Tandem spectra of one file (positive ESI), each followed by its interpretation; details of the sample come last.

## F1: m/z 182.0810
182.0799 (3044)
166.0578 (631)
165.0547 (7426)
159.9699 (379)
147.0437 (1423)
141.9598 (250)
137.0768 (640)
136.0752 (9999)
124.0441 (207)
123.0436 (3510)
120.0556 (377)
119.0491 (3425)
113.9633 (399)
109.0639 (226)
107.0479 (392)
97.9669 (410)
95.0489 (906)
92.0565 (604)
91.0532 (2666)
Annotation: Ion formula C9H12NO3+; adduct and structure open. Class: Carboxylic acids and derivatives. RT 32 s.
Fragment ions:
- 91.0532 C7H7+ (loss of C2H5NO3)
- 95.0489 C6H7O+ (loss of C3H5NO2)
- 119.0491 C8H7O+ (loss of CH5NO2)
- 123.0436 C7H7O2+ (loss of C2H5NO)
- 136.0752 C8H10NO+ (loss of CH2O2)
- 147.0437 C9H7O2+ (loss of H2O + NH3)
- 165.0547 C9H9O3+ (loss of NH3)
- 182.0799 precursor

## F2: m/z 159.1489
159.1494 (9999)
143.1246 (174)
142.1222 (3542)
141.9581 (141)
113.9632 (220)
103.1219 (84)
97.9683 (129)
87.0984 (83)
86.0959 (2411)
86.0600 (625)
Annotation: Best structure, with high confidence: C3:0 Cadaverine, CCC(=O)NCCCCCN (C8H18N2O, [M+H]+). Class: Carboxylic acids and derivatives. RT 34 s.
Fragment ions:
- 86.0600 C4H8NO+ (loss of C4H11N)
- 86.0959 C5H12N+ (loss of C3H7NO)
- 142.1222 C8H16NO+ (loss of NH3)
- 159.1494 precursor
Structure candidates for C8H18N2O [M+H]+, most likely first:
- C3:0 Cadaverine, CCC(=O)NCCCCCN, p=96%
- other, p=4%

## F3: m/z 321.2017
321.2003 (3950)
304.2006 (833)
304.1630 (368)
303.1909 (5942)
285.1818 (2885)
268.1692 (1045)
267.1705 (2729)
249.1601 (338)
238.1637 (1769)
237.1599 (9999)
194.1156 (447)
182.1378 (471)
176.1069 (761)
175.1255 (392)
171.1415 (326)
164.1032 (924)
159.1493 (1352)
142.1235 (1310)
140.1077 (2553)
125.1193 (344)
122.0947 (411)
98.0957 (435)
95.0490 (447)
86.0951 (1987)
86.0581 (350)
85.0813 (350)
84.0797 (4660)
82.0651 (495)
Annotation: Likely formula C14H28N2O6 ([M+H]+, ion C14H29N2O6+). RT 36 s.
Fragment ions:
- 82.0651 C5H8N+
- 84.0797 C5H10N+
- 95.0490 C6H7O+
- 98.0957 C6H12N+
- 159.1493 C8H19N2O+
- 176.1069 C11H14NO+
- 237.1599 C13H21N2O2+ (loss of CH8O4)
- 267.1705 C14H23N2O3+ (loss of 3 H2O)
- 303.1909 C14H27N2O5+ (loss of H2O)
- 321.2003 precursor
Structure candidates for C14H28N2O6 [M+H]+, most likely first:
- CCC(=O)NCCCCCNCC(=O)C(O)C(O)C(O)CO (in silico), p=20%
- other, p=80%

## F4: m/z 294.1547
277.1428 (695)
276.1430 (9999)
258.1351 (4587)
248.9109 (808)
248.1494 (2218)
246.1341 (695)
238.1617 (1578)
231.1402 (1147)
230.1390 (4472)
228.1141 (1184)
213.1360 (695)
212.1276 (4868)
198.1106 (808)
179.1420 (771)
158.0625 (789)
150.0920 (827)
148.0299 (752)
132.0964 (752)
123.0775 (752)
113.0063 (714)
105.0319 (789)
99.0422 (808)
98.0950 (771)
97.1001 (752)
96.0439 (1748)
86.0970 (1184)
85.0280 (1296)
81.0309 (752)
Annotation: Ion formula C12H24NO7+; adduct and structure open. RT 64 s.
Fragment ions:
- 85.0280 C4H5O2+
- 86.0970 C5H12N+
- 96.0439 C5H6NO+
- 97.1001 C7H13+
- 212.1276 C11H18NO3+ (loss of CH6O4)
- 248.1494 C11H22NO5+ (loss of CH2O2)
- 276.1430 C12H22NO6+ (loss of H2O)

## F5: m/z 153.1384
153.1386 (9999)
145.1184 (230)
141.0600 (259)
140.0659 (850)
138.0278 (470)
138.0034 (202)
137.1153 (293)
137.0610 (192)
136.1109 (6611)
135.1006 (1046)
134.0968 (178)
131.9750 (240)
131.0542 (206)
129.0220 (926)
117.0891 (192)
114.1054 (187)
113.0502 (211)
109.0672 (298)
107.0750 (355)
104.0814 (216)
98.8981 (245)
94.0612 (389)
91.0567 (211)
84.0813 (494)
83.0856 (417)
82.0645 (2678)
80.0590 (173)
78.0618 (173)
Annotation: Ion formula C9H17N2+; adduct and structure open. RT 155 s.
Fragment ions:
- 82.0645 C5H8N+ (loss of C4H9N)
- 83.0856 C6H11+ (loss of C3H6N2)
- 84.0813 C5H10N+ (loss of C4H7N)
- 136.1109 C9H14N+ (loss of NH3)
- 153.1386 precursor

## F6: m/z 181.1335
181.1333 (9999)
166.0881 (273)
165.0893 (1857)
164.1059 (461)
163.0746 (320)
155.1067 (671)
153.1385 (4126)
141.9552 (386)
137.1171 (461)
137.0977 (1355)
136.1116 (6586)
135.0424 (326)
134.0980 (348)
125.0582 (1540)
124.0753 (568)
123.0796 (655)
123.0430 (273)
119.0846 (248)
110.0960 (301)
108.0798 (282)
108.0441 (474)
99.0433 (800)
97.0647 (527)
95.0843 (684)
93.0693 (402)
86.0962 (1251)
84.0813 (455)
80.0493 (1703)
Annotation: Ion formula C10H17N2O+; adduct and structure open. RT 162 s.
Fragment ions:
- 80.0493 C5H6N+
- 84.0813 C5H10N+ (loss of C5H7NO)
- 86.0962 C5H12N+ (loss of C5H5NO)
- 93.0693 C7H9+ (loss of C3H8N2O)
- 95.0843 C7H11+ (loss of C3H6N2O)
- 97.0647 C6H9O+ (loss of C4H8N2)
- 108.0441 C6H6NO+ (loss of C4H11N)
- 108.0798 C7H10N+ (loss of C3H7NO)
- 110.0960 C7H12N+ (loss of C3H5NO)
- 123.0796 C8H11O+ (loss of C2H6N2)
- 124.0753 C7H10NO+ (loss of C3H7N)
- 136.1116 C9H14N+ (loss of CH3NO)
- 153.1385 C9H17N2+ (loss of CO)
- 164.1059 C10H14NO+ (loss of NH3)
- 181.1333 precursor

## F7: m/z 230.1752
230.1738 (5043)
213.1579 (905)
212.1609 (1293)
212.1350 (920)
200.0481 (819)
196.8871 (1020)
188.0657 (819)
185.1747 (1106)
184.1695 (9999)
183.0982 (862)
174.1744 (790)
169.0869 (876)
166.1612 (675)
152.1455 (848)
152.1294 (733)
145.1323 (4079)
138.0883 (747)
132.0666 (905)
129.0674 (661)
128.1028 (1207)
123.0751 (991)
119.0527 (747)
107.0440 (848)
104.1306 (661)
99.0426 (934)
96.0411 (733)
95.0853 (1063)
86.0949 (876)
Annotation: Ion formula C12H24NO3+; adduct and structure open. Class: Carboxylic acids and derivatives. RT 174 s.
Fragment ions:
- 95.0853 C7H11+
- 184.1695 C11H22NO+ (loss of CH2O2)
- 230.1738 precursor

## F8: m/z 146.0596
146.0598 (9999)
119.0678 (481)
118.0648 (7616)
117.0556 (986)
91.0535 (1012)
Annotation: Ion formula C9H8NO+; adduct and structure open. RT 181 s.
Fragment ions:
- 91.0535 C7H7+ (loss of C2HNO)
- 118.0648 C8H8N+ (loss of CO)
- 146.0598 precursor

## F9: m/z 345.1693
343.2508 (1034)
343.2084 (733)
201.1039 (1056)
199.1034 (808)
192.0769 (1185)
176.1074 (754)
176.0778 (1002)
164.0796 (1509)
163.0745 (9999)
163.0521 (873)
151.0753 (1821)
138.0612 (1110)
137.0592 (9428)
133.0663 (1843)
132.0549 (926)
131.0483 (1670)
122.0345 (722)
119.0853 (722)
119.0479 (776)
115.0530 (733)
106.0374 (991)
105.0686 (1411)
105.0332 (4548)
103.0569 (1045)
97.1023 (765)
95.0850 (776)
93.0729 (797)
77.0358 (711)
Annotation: Ion formula C20H25O5+; adduct and structure open. RT 183 s.
Fragment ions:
- 95.0850 C7H11+
- 105.0332 C7H5O+
- 115.0530 C9H7+
- 119.0479 C8H7O+
- 119.0853 C9H11+
- 131.0483 C9H7O+
- 137.0592 C8H9O2+
- 151.0753 C9H11O2+
- 163.0745 C10H11O2+
- 192.0769 C11H12O3+•

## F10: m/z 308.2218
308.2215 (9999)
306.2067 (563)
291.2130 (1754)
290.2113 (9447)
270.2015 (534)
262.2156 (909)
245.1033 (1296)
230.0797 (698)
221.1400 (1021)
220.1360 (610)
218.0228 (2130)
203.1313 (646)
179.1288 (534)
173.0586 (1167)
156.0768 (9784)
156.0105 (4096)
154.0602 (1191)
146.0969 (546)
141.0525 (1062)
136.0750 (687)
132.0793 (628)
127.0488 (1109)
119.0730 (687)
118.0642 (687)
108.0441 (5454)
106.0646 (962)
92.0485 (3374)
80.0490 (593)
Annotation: Likely formula C18H29NO3 ([M+H]+, ion C18H30NO3+). RT 193 s.
Fragment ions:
- 80.0490 C5H6N+
- 92.0485 C6H6N+
- 106.0646 C7H8N+
- 108.0441 C6H6NO+
- 118.0642 C8H8N+
- 136.0750 C8H10NO+
- 146.0969 C10H12N+
- 262.2156 C17H28NO+ (loss of CH2O2)
- 290.2113 C18H28NO2+ (loss of H2O)
- 308.2215 precursor

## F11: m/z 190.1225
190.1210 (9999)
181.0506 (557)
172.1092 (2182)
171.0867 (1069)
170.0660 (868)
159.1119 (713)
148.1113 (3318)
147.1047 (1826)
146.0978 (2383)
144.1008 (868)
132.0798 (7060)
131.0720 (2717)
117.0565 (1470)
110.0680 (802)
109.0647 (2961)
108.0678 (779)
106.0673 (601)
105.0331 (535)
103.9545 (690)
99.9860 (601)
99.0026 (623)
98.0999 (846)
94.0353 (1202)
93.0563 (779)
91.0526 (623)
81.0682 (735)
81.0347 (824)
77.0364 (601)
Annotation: Ion formula C12H16NO+; adduct and structure open. RT 228 s.
Fragment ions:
- 93.0563 C6H7N+•
- 105.0331 C7H5O+ (loss of C5H11N)
- 109.0647 C7H9O+ (loss of C5H7N)
- 117.0565 C8H7N+•
- 131.0720 C9H9N+•
- 132.0798 C9H10N+ (loss of C3H6O)
- 147.1047 C10H13N+•
- 148.1113 C10H14N+ (loss of C2H2O)
- 190.1210 precursor

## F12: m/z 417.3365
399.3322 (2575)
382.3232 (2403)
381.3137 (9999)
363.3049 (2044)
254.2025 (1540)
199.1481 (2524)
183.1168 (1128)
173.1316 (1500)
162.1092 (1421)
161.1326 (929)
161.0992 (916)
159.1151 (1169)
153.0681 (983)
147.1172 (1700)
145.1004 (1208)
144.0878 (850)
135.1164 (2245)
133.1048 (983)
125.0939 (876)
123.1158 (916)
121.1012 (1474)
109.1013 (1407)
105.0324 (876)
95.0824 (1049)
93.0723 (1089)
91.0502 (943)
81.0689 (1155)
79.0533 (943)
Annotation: Ion formula C27H45O3+; adduct and structure open. Class: Steroids and steroid derivatives. RT 243 s.
Fragment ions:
- 79.0533 C6H7+
- 81.0689 C6H9+
- 105.0324 C7H5O+
- 109.1013 C8H13+
- 121.1012 C9H13+
- 123.1158 C9H15+
- 135.1164 C10H15+
- 145.1004 C11H13+
- 147.1172 C11H15+
- 161.1326 C12H17+
- 173.1316 C13H17+
- 183.1168 C14H15+
- 199.1481 C15H19+
- 254.2025 C19H26+•
- 381.3137 C27H41O+ (loss of 2 H2O)
Structure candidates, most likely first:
- Calcitriol, C=C1C(=CC=C2CCCC3(C)C2CCC3C(C)CCCC(C)(C)O)CC(O)CC1O as [M+H]+, p=30%
- Secalciferol, C=C1CCC(O)CC1=CC=C1CCCC2(C)C1CCC2C(C)CCC(O)C(C)(C)O as [M+H]+, p=8%
- 5alpha-Cholest-25-ene-3alpha,7alpha,12alpha,26-tetrol, CC(=CO)CCCC(C)C1CCC2C3C(O)CC4CC(O)CCC4(C)C3CC(O)C12C as [M+H-H2O]+, p=7%
- CC(C)C(=O)CCC(C)C1CCC2C3C(O)CC4CC(O)CCC4(C)C3CC(O)C12C as [M+H-H2O]+, p=7%
- 7alpha,25,27-trihydroxycholesterol, CC(CCCC(C)(O)CO)C1CCC2C3C(O)C=C4CC(O)CCC4(C)C3CCC12C as [M+H-H2O]+, p=3%
- other, p=45%

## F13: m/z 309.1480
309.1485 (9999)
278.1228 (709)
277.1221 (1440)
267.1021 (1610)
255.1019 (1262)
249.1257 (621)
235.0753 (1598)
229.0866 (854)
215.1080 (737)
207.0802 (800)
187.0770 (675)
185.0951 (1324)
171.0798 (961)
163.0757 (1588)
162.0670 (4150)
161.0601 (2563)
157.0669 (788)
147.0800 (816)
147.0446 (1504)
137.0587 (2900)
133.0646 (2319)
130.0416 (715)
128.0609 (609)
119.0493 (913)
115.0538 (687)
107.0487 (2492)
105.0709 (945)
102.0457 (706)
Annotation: Ion formula C20H21O3+; adduct and structure open. RT 247 s.
Fragment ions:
- 102.0457 C8H6+•
- 107.0487 C7H7O+
- 115.0538 C9H7+
- 119.0493 C8H7O+
- 128.0609 C10H8+•
- 130.0416 C9H6O+•
- 133.0646 C9H9O+
- 137.0587 C8H9O2+
- 147.0446 C9H7O2+
- 147.0800 C10H11O+
- 161.0601 C10H9O2+
- 162.0670 C10H10O2+•
- 163.0757 C10H11O2+
- 171.0798 C12H11O+
- 185.0951 C13H13O+
- 207.0802 C15H11O+
- 235.0753 C16H11O2+ (loss of C4H10O)
- 249.1257 C18H17O+ (loss of C2H4O2)
- 277.1221 C19H17O2+ (loss of CH4O)
- 309.1485 precursor

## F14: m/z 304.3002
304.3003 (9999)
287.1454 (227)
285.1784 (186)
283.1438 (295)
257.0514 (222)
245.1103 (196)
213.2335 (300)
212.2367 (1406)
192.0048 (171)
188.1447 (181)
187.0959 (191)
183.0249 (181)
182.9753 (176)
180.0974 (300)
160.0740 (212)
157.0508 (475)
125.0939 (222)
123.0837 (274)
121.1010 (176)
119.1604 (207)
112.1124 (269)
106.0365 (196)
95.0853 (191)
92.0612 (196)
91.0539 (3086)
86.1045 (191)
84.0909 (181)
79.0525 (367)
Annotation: Ion formula C21H38N+; adduct and structure open. Class: Benzene and substituted derivatives. RT 296 s.
Fragment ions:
- 91.0539 C7H7+
- 95.0853 C7H11+
- 112.1124 C7H14N+
- 121.1010 C9H13+
- 212.2367 C14H30N+ (loss of C7H8)
- 304.3003 precursor

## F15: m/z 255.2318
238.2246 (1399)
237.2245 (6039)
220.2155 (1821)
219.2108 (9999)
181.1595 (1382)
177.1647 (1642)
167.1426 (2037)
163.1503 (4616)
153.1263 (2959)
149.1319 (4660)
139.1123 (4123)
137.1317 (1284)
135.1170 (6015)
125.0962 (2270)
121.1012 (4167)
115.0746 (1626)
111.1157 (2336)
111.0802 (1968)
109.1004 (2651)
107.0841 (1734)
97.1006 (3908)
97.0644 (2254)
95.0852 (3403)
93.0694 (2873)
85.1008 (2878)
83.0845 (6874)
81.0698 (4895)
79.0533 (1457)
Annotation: Ion formula C16H31O2+; adduct and structure open. RT 308 s.
Fragment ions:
- 79.0533 C6H7+
- 81.0698 C6H9+
- 83.0845 C6H11+
- 85.1008 C6H13+
- 93.0694 C7H9+
- 95.0852 C7H11+
- 97.0644 C6H9O+
- 97.1006 C7H13+
- 109.1004 C8H13+
- 111.0802 C7H11O+
- 111.1157 C8H15+
- 115.0746 C6H11O2+
- 121.1012 C9H13+
- 125.0962 C8H13O+
- 135.1170 C10H15+
- 137.1317 C10H17+
- 139.1123 C9H15O+
- 153.1263 C10H17O+
- 167.1426 C11H19O+ (loss of C5H12O)
- 219.2108 C16H27+ (loss of 2 H2O)

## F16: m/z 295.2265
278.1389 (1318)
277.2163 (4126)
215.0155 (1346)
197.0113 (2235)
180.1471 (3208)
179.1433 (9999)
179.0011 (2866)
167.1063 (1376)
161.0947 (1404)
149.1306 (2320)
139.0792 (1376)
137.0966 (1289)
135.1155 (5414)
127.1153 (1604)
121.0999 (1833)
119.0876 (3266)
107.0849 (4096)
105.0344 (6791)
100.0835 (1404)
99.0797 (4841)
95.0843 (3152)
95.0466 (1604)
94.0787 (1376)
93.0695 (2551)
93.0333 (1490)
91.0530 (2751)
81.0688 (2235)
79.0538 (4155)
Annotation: Ion formula C18H31O3+; adduct and structure open. RT 325 s.
Fragment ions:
- 79.0538 C6H7+
- 81.0688 C6H9+
- 91.0530 C7H7+
- 93.0333 C6H5O+
- 93.0695 C7H9+
- 95.0843 C7H11+
- 99.0797 C6H11O+
- 107.0849 C8H11+
- 121.0999 C9H13+
- 135.1155 C10H15+
- 137.0966 C9H13O+
- 161.0947 C11H13O+
- 167.1063 C10H15O2+
- 179.1433 C12H19O+
- 277.2163 C18H29O2+ (loss of H2O)

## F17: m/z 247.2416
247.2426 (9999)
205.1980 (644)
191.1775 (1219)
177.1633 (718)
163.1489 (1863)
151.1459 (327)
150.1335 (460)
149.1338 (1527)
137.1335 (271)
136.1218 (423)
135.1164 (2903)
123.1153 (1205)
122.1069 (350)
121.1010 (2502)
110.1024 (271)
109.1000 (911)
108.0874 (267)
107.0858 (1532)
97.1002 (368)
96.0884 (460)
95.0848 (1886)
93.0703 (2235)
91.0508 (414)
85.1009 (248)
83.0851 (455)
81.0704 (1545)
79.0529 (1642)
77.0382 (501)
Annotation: Ion formula C18H31+; adduct and structure open. RT 354 s.
Fragment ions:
- 77.0382 C6H5+
- 81.0704 C6H9+
- 83.0851 C6H11+
- 85.1009 C6H13+
- 93.0703 C7H9+
- 95.0848 C7H11+
- 97.1002 C7H13+
- 107.0858 C8H11+
- 109.1000 C8H13+
- 121.1010 C9H13+
- 135.1164 C10H15+
- 177.1633 C13H21+ (loss of C5H10)
- 247.2426 precursor

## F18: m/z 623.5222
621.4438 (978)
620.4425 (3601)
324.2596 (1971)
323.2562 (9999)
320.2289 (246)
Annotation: Ion formula C36H72NaO6+; adduct and structure open. Class: Fatty Acyls. RT 355 s.
Fragment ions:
- 323.2562 C20H35O3+

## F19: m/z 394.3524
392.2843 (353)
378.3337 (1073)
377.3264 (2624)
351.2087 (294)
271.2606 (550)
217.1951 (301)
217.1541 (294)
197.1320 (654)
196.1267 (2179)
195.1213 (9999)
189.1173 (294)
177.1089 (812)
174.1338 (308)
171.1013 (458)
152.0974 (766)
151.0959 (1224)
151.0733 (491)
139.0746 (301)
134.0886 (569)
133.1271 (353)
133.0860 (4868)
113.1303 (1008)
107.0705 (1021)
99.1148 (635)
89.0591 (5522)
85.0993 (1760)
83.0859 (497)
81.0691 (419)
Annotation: Likely formula C21H44O5 ([M+NH4]+, ion C21H48NO5+). Class: Organooxygen compounds. RT 383 s.
Fragment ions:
- 81.0691 C6H9+
- 83.0859 C6H11+
- 107.0705 C4H11O3+
- 151.0959 C6H15O4+
- 171.1013 C9H15O3+
- 195.1213 C8H19O5+
Structure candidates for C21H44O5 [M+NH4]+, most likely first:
- 2-[2-[2-(2-tridecoxyethoxy)ethoxy]ethoxy]ethanol, CCCCCCCCCCCCCOCCOCCOCCOCCO, p=30%
- 2-[2-[2-[2-(11-methyldodecoxy)ethoxy]ethoxy]ethoxy]ethanol, CC(C)CCCCCCCCCCOCCOCCOCCOCCO, p=5%
- other, p=65%

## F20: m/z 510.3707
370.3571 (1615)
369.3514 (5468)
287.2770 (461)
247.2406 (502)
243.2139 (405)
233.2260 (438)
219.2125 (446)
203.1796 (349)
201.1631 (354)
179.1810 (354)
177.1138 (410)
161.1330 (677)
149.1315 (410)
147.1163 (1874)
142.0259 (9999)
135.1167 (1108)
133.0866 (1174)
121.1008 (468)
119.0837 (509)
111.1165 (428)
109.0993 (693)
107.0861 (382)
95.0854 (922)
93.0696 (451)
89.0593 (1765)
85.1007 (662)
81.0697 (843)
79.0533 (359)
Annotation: C29H52NO4P, [M+H]+: CC(C)CCCC(C)C1CCC2C3CC=C4CC(OP(=O)(O)OCCN)CCC4(C)C3CCC12C or an isomer (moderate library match). RT 390 s.
Fragment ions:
- 79.0533 C6H7+
- 81.0697 C6H9+
- 93.0696 C7H9+
- 95.0854 C7H11+
- 107.0861 C8H11+
- 111.1165 C8H15+
- 121.1008 C9H13+
- 135.1167 C10H15+
- 142.0259 C2H9NO4P+
- 147.1163 C11H15+
- 149.1315 C11H17+
- 161.1330 C12H17+
- 201.1631 C15H21+
- 203.1796 C15H23+
- 233.2260 C17H29+
- 247.2406 C18H31+
- 369.3514 C27H45+

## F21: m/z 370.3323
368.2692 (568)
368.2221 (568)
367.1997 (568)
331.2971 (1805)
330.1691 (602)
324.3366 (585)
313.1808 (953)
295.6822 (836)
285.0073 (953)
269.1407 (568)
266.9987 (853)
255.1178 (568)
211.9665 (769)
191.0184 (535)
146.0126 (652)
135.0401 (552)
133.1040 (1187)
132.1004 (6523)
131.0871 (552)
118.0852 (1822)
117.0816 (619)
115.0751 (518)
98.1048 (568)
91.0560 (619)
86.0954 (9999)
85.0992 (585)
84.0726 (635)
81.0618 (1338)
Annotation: Ion formula C22H44NO3+; adduct and structure open. RT 431 s.
Fragment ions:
- 86.0954 C5H12N+
- 115.0751 C6H11O2+
- 118.0852 C5H12NO2+

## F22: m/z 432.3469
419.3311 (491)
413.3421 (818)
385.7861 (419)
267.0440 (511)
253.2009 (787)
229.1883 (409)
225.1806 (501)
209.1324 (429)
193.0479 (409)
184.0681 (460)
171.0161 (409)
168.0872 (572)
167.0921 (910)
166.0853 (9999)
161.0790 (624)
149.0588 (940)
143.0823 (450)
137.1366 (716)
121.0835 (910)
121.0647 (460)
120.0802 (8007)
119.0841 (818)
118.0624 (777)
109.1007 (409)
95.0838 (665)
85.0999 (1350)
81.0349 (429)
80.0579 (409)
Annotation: Ion formula C27H46NO3+; adduct and structure open. RT 465 s.
Fragment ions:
- 109.1007 C8H13+
- 120.0802 C8H10N+
- 121.0647 C8H9O+
- 149.0588 C9H9O2+
- 166.0853 C9H12NO2+
- 209.1324 C16H17+

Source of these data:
Organism or sample type: Homo sapiens
MS platform: maXis
Extract: 90% EtOH
Clinical group: vaginal birth
Treatment: antibiotic use within <6 months
Material: stool
Data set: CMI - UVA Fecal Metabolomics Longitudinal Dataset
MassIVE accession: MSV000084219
